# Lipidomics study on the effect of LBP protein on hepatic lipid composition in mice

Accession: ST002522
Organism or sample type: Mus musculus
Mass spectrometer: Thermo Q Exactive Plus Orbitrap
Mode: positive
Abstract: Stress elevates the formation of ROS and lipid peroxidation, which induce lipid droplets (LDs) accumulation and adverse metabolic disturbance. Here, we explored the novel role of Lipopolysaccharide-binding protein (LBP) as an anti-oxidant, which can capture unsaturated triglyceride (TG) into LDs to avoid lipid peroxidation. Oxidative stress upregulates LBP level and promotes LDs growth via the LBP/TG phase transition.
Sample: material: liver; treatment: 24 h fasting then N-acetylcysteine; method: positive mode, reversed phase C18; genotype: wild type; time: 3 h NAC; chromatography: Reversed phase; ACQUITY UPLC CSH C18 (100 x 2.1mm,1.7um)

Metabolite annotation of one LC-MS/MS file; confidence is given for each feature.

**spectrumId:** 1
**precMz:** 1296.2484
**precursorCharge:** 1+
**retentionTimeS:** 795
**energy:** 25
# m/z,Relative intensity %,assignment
264.268,100,C18H34N+
630.618,44,
282.279,14,C18H36NO+
612.607,10,
252.268,8,C17H34N+
600.607,3,
END
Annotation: Ion formula C84H163N2O6+; adduct and structure open. Class: Sphingolipids.

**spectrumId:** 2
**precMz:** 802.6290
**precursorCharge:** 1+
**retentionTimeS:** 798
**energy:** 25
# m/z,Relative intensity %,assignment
184.073,100,C5H15NO4P+
661.612,65,C43H81O4+
185.076,11,
86.097,3,
95.086,3,
109.102,3,
81.070,2,
83.086,2,
265.252,2,
97.101,2,
END
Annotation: Ion formula C45H89NO8P+; adduct and structure open. Class: Glycerophospholipids.

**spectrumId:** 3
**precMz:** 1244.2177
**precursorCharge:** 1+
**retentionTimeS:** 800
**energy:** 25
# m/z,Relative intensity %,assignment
264.268,100,C18H34N+
604.602,48,
282.279,14,C18H36NO+
586.592,9,
252.268,8,C17H34N+
574.592,3,
250.253,3,
340.357,2,
END
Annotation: Ion formula C80H159N2O6+; adduct and structure open. Class: Sphingolipids.

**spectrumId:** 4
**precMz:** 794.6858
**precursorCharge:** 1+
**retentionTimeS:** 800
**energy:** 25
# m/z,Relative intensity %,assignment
264.268,100,C18H34N+
794.686,17,C48H92NO7+ (precursor)
614.623,9,C42H80NO+
252.268,9,C17H34N+
282.279,8,C18H36NO+
616.638,6,C42H82NO+
632.634,5,C42H82NO2+
368.388,3,
602.623,2,
END
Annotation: Ion C48H92NO7+, likely [M+H-H2O]+ of C48H93NO8; structure open. Class: Sphingolipids.

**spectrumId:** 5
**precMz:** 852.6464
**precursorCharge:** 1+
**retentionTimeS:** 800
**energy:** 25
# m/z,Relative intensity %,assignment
711.628,100,C47H83O4+
425.398,52,C27H53O3+
669.634,41,C42H86O3P+
793.626,36,
184.073,13,C5H15NO4P+
203.179,8,C15H23+
95.084,8,
81.069,6,C6H9+
579.530,6,
86.096,6,
146.982,6,
119.084,5,
668.629,4,
330.278,4,C22H36NO+
91.053,4,
85.100,4,
109.100,4,
133.101,4,
93.070,3,
83.085,3,
97.100,3,
269.226,3,
END
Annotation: Ion formula C49H91NO8P+; adduct and structure open. Class: Glycerophospholipids.

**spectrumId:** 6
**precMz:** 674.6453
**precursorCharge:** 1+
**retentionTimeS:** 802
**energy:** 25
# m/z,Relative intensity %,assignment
264.268,100,C18H34N+
292.299,34,C20H38N+
262.252,29,C18H32N+
290.283,28,C20H36N+
656.633,21,C44H82NO2+ (H2O lost)
282.278,13,C18H36NO+
638.622,9,C44H80NO+ (2 H2O lost)
252.268,8,C17H34N+
310.311,4,C20H40NO+
308.295,4,C20H38NO+
280.263,4,
626.621,3,
250.251,3,
280.299,3,
278.284,2,
END
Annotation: [M+H]+ of Cer 44:3;O2, C44H83NO3 (rule-based lipid annotation). Sum composition; the individual chains are not resolved.

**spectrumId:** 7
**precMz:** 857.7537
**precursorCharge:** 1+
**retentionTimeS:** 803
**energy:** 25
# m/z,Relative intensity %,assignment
264.268,100,C18H34N+
632.634,24,C42H82NO2+
794.685,21,C48H92NO7+ (C2H9NO lost)
614.622,11,
282.279,10,C18H36NO+
252.268,7,
265.272,6,
633.636,5,
795.692,5,
184.073,4,
616.638,4,
674.520,3,
602.624,3,
368.388,2,
615.625,2,
END
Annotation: Lipid HexCer 44:1;O2 (C50H97NO8, [M+NH4]+); chains and positions are not fixed.

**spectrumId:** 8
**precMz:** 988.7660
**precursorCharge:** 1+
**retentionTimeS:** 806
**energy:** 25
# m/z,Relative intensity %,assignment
264.268,100,C18H34N+
646.649,46,C43H84NO2+
278.284,15,C19H36N+
282.278,14,
628.638,14,C43H82NO+
970.755,12,C55H104NO12+ (H2O lost)
292.299,10,
252.268,10,C17H34N+
616.637,4,
630.655,4,
382.403,3,
102.128,2,
END
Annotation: Ion C55H106NO13+, likely [M+H]+ of C55H105NO13; structure open. Class: Sphingolipids.

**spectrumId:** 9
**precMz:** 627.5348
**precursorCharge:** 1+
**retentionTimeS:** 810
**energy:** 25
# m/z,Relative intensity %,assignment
341.304,100,C21H41O3+
627.533,83,C41H71O4+ (precursor)
95.086,31,C7H11+
81.070,26,C6H9+
91.055,19,C7H7+
119.085,18,C9H11+
109.101,17,C8H13+
85.102,15,C6H13+
133.101,14,C10H13+
203.179,14,
105.070,14,C8H9+
97.101,14,C7H13+
93.070,12,C7H9+
83.086,11,C6H11+
79.055,11,C6H7+
123.117,11,C9H15+
107.086,7,C8H11+
121.101,7,C9H13+
117.070,7,C9H9+
131.085,7,C10H11+
111.117,7,C8H15+
395.315,6,C24H43O4+
END
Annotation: Ion C41H71O4+, likely [M+H-H2O]+ of C41H72O5; structure open. Class: Glycerolipids.

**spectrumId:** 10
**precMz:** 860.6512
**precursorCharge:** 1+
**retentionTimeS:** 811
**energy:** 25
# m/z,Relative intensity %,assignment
385.273,100,
476.386,29,C26H55NO4P+
184.073,19,C5H15NO4P+
378.409,10,C26H52N+
93.070,8,C7H9+
81.070,8,C6H9+
95.086,8,C7H11+
91.055,7,C7H7+
79.055,6,C6H7+
107.086,5,C8H11+
131.085,5,C10H11+
391.393,5,C27H51O+
121.101,5,C9H13+
109.101,4,C8H13+
119.085,4,C9H11+
133.101,4,
719.629,3,
145.101,3,
185.076,3,
117.070,3,
135.116,3,
105.070,3,
END
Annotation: Ion formula C51H91NO7P+; adduct and structure open. Class: Glycerophospholipids.

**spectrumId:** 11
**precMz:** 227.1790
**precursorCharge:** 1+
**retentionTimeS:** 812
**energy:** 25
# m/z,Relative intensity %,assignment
227.179,100,C17H23+ (precursor)
157.101,37,C12H13+ (C5H10 lost)
171.116,31,C13H15+ (C4H8 lost)
185.132,10,C14H17+ (C3H6 lost)
145.101,9,C11H13+ (C6H10 lost)
143.085,4,C11H11+ (C6H12 lost)
159.117,3,C12H15+ (C5H8 lost)
119.086,3,C9H11+
212.154,3,
83.086,2,C6H11+
133.101,1,
199.148,1,
131.086,1,
105.070,1,
147.116,1,
81.070,1,
95.086,1,
107.085,1,
121.101,1,
END
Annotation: Ion formula C17H23+; adduct and structure open.
Structure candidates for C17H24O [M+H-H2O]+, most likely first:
  1,1,4a,6-tetramethyl-3,4,9,9a-tetrahydro-2H-fluoren-9-ol, Cc1ccc2c(c1)C1(C)CCCC(C)(C)C1C2O, p=20%
  1,4a,7-trimethyl-2,3,4,9,10,10a-hexahydrophenanthren-1-ol, Cc1ccc2c(c1)CCC1C(C)(O)CCCC21C, p=4%
  1,4a,6-trimethyl-2,3,4,9,10,10a-hexahydrophenanthren-1-ol, Cc1ccc2c(c1)C1(C)CCCC(C)(O)C1CC2, p=4%
  Cc1ccc2c(c1)CCC(C)(O)CCC1(C)CC21, p=3%
  1,1,4a,9-tetramethyl-2,3,4,9a-tetrahydrofluoren-9-ol, CC1(C)CCCC2(C)c3ccccc3C(C)(O)C12, p=3%
  something else, p=66%

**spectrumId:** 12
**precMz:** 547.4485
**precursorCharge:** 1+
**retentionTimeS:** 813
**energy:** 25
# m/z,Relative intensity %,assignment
269.226,100,
95.086,23,C7H11+
81.070,18,C6H9+
93.070,17,C7H9+
119.086,13,C9H11+
107.086,10,C8H11+
213.164,10,C16H21+
189.164,9,C14H21+
109.101,8,C8H13+
121.101,7,C9H13+
159.117,6,C12H15+
145.101,6,C11H13+
175.148,6,C13H19+
187.148,6,C14H19+
173.132,6,C13H17+
147.116,5,C11H15+
133.101,5,C10H13+
157.101,5,C12H13+
226.869,5,
135.117,4,C10H15+
301.231,4,
123.117,4,C9H15+
END
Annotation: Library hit: VAE 16:0; C36H60O2; [M+Na]+; CCCCCCCCCCCCCCCC(=O)OCC=C(C)C=CC=C(C)C=CC1=C(C)CCCC1(C)C. Chain isomers are possible. Compound class: Lipids and lipid-like molecules / Fatty Acyls.

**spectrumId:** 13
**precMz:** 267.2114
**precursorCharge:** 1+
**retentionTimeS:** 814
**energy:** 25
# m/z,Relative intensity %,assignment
267.210,100,C20H27+ (precursor)
197.132,20,C15H17+ (C5H10 lost)
123.117,15,C9H15+
211.148,15,C16H19+ (C4H8 lost)
171.116,11,C13H15+ (C7H12 lost)
185.132,8,C14H17+ (C6H10 lost)
183.117,7,C14H15+ (C6H12 lost)
157.101,6,C12H13+
169.101,5,C13H13+ (C7H14 lost)
145.101,5,C11H13+
225.163,4,
173.132,4,C13H17+ (C7H10 lost)
81.070,4,C6H9+
95.086,4,C7H11+
109.101,4,C8H13+
143.085,3,C11H11+
159.117,3,C12H15+
155.085,3,C12H11+
119.086,3,C9H11+
107.086,2,C8H11+
121.101,2,C9H13+
133.101,2,C10H13+
END
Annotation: Ion formula C20H27+; adduct and structure open.

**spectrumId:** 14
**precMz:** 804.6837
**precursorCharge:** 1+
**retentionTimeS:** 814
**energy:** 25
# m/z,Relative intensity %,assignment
184.073,100,C5H15NO4P+
804.688,6,C46H95NO7P+ (precursor)
86.097,4,
621.485,3,
END
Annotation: ether phosphatidylcholine; PC O-38:0; C46H94NO7P; [M+H]+.

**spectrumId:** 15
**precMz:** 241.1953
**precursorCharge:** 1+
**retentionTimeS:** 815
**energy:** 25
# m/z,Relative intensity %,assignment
241.195,100,C18H25+ (precursor)
171.117,45,C13H15+ (C5H10 lost)
185.132,33,C14H17+ (C4H8 lost)
159.117,12,C12H15+ (C6H10 lost)
199.148,12,C15H19+ (C3H6 lost)
157.101,6,C12H13+ (C6H12 lost)
173.132,4,C13H17+ (C5H8 lost)
133.101,4,C10H13+
83.086,3,C6H11+
119.086,3,C9H11+
145.101,3,C11H13+ (C7H12 lost)
226.169,2,
143.085,1,
147.117,1,
121.101,1,
223.169,1,
198.139,1,
93.070,1,
95.086,1,
109.101,1,
107.086,1,
81.070,1,
END
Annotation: Ion formula C18H25+; adduct and structure open.

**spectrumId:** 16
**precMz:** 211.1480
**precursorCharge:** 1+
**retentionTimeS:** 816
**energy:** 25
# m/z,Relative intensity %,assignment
211.148,100,C16H19+ (precursor)
169.101,12,C13H13+ (C3H6 lost)
196.124,8,C15H16+•
183.117,8,C14H15+ (C2H4 lost)
155.085,5,C12H11+ (C4H8 lost)
182.109,2,C14H14+•
106.087,2,
107.090,2,
81.070,1,C6H9+
119.086,1,C9H11+ (C7H8 lost)
151.076,1,
105.070,1,C8H9+
95.086,1,C7H11+
157.101,1,C12H13+ (C4H6 lost)
123.081,1,
147.117,1,C11H15+ (C5H4 lost)
133.101,1,C10H13+ (C6H6 lost)
170.107,1,
143.085,1,C11H11+ (C5H8 lost)
193.085,1,
193.124,1,
129.070,1,C10H9+ (C6H10 lost)
END
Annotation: Ion formula C16H19+; adduct and structure open. May be an in-source fragment of 13.

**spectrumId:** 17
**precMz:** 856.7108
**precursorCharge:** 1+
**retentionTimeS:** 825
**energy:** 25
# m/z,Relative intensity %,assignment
184.073,100,C5H15NO4P+
673.514,6,
769.474,6,
86.097,4,C5H12N+
397.384,4,
797.509,3,
81.070,2,
195.065,2,
END
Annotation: Level 3: PC O-42:2 | C50H98NO7P | [M+H]+.

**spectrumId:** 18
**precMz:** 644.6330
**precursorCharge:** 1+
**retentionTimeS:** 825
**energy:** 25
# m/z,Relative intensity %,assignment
264.268,100,C18H34N+
278.284,17,C19H36N+
282.278,16,
644.633,12,C43H82NO2+ (precursor)
252.268,10,C17H34N+
626.622,5,C43H80NO+ (H2O lost)
262.252,3,
296.294,3,
266.283,2,
614.622,2,
END
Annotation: [M+H-H2O]+ of Cer 18:1;O2/25:1, C43H83NO3 (rule-based lipid annotation).

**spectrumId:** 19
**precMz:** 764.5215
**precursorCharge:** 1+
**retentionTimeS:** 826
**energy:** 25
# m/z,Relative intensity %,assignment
102.128,100,C6H16N+
623.502,85,
95.086,7,C7H11+
81.070,5,C6H9+
91.055,5,C7H7+
109.101,5,C8H13+
313.273,5,C19H37O3+
93.070,4,C7H9+
131.085,4,
119.086,3,
79.055,3,
117.070,3,
105.070,3,
239.237,3,
184.073,3,
83.086,3,
103.131,3,
85.102,3,
145.101,2,
133.101,2,
282.278,2,
354.279,2,
END
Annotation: Ion C43H75NO8P+, likely [M+H]+ of C43H74NO8P; structure open.

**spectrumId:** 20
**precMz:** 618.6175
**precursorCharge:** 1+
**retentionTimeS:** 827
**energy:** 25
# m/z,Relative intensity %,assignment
264.268,100,C18H34N+
282.278,15,
618.617,10,C41H80NO2+ (precursor)
252.268,10,C17H34N+
600.607,3,
354.372,2,
END
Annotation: Ion formula C41H80NO2+; adduct and structure open. Class: Sphingolipids.
